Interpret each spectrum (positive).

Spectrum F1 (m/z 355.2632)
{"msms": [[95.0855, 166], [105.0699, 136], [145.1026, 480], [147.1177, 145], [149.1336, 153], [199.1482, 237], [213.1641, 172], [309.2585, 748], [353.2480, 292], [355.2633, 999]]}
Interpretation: The ion is C24H35O2+. Likely class: Steroids and steroid derivatives. (p = 1.00). Elutes at 3.8 min.
Annotated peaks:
95.0855 = C7H11+
105.0699 = C8H9+
145.1026 = C11H13+
147.1177 = C11H15+
149.1336 = C11H17+
199.1482 = C15H19+
213.1641 = C16H21+
309.2585 = C23H33+
355.2633 = C24H35O2+ (precursor)

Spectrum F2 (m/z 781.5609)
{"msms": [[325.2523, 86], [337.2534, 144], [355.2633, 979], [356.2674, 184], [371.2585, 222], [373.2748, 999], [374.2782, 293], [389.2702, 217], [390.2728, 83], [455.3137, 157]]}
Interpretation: The ion is C48H77O8+. Likely class: Steroids and steroid derivatives. (p = 0.99). Elutes at 3.9 min.
Annotated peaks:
337.2534 = C24H33O+
355.2633 = C24H35O2+
371.2585 = C24H35O3+
373.2748 = C24H37O3+
389.2702 = C24H37O4+

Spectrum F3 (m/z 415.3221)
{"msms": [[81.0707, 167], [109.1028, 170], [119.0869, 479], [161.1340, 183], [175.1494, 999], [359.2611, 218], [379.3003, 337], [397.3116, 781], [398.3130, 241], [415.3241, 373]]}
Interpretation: The ion is C27H43O3+. (p = 1.00). Elutes at 3.9 min.
Annotated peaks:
81.0707 = C6H9+
119.0869 = C9H11+
161.1340 = C12H17+
175.1494 = C13H19+
359.2611 = C23H35O3+
379.3003 = C27H39O+
397.3116 = C27H41O2+
415.3241 = C27H43O3+ (precursor)

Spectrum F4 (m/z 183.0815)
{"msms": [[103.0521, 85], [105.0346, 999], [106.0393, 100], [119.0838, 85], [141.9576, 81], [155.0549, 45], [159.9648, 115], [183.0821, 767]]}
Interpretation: Benzophenone, O=C(c1ccccc1)c1ccccc1; C13H10O, [M+H]+. No standard was run. Likely class: Benzene and substituted derivatives. (p = 0.91). Elutes at 3.9 min.
Annotated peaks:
105.0346 = C7H5O+ benzoyl
183.0821 = C13H11O+ (precursor)
Chance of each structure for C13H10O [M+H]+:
0.91 Benzophenone, O=C(c1ccccc1)c1ccccc1
0.09 none of these

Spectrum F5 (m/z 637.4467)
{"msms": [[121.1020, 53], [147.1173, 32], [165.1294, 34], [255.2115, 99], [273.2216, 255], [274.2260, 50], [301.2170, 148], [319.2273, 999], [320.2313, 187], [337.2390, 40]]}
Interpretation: The ion is C40H61O6+. (p = 1.00). Elutes at 4.0 min.
Annotated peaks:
121.1020 = C9H13+
255.2115 = C19H27+
273.2216 = C19H29O+
301.2170 = C20H29O2+
319.2273 = C20H31O3+
337.2390 = C20H33O4+

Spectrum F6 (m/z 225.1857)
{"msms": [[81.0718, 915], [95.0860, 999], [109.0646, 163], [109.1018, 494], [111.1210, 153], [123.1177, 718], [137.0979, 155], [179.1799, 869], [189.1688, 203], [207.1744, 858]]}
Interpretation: The ion is C14H25O2+. (p = 1.00). Elutes at 4.3 min.
Annotated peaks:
95.0860 = C7H11+
109.0646 = C7H9O+
109.1018 = C8H13+
123.1177 = C9H15+
137.0979 = C9H13O+
179.1799 = C13H23+
207.1744 = C14H23O+

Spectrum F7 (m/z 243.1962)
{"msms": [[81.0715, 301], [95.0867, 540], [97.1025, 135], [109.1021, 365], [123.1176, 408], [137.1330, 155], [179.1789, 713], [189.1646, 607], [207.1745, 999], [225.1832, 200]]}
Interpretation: C14H27O3+; most likely C14H26O3 as [M+H]+. No structure assigned. (p = 0.98). Elutes at 4.3 min.
Annotated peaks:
95.0867 = C7H11+
97.1025 = C7H13+
109.1021 = C8H13+
123.1176 = C9H15+
137.1330 = C10H17+
189.1646 = C14H21+
207.1745 = C14H23O+

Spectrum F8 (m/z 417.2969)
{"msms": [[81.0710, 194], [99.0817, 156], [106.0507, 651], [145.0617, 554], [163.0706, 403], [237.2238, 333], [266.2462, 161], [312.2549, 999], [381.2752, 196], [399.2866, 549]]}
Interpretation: C21H41N2O6+; most likely C21H40N2O6 as [M+H]+. No structure assigned. Likely class: Carboxylic acids and derivatives. (p = 0.93). Elutes at 4.4 min.
Annotated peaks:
81.0710 = C6H9+
99.0817 = C6H11O+
106.0507 = C3H8NO3+
145.0617 = C5H9N2O3+
237.2238 = C16H29O+
312.2549 = C18H34NO3+
381.2752 = C21H37N2O4+
399.2866 = C21H39N2O5+
Chance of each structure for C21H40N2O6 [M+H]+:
0.20 CCCCCCCCCCCCCC(O)CC(=O)NCC(=O)NC(CO)C(=O)O (in silico)
0.04 CC(C)CCCCCCCCCCC(O)CC(=O)NCC(=O)NC(CO)C(=O)O (in silico)
0.76 none of these

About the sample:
Species: Homo sapiens
Instrument: maXis
Extract: 90% ethanol
Material: feces (swab extract)
Data set: AMG 500 09202016
Tags: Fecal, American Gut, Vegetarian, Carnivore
